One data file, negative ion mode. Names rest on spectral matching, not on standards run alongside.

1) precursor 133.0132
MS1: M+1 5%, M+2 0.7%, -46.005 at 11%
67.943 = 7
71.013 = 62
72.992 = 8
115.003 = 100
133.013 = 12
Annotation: Composition C4H5O5-; not identified further. (p = 0.92). Retention 789 s. Collision energy 30.
Peak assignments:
71.013 C3H3O2- (CH2O3 lost)
72.992 C2HO3- (C2H4O2 lost)
115.003 C4H3O4- (H2O lost)
133.013 C4H5O5- precursor

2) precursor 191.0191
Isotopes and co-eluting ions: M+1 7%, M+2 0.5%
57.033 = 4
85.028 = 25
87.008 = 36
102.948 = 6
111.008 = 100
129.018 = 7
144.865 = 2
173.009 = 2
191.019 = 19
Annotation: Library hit: Citric acid; C6H8O7; [M-H]-; O=C(O)CC(O)(CC(=O)O)C(=O)O. Stereochemistry is not determined. Belongs to Organic acids and derivatives / Carboxylic acids and derivatives. Retention 792 s. Collision energy 30.
Peak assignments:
57.033 C3H5O-
85.028 C4H5O2-
87.008 C3H3O3-
111.008 C5H3O3- (CH4O4 lost)
129.018 C5H5O4- (CH2O3 lost)
191.019 C6H7O7- precursor

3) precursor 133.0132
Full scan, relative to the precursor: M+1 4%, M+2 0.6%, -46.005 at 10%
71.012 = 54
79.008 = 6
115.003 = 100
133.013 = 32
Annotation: Composition C4H5O5-; not identified further. (p = 0.92). Retention 793 s. Collision energy 30.
Peak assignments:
71.012 C3H3O2- (CH2O3 lost)
115.003 C4H3O4- (H2O lost)
133.013 C4H5O5- precursor

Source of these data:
Organism or sample type: Arabidopsis thaliana
Acquired on: Thermo Q Exactive HF hybrid Orbitrap
Preparation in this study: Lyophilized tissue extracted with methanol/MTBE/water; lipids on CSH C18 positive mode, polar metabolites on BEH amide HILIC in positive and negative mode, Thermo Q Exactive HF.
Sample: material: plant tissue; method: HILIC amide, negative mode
Data set: Arabidopsis Nit1 knockout metabolomics
Accession: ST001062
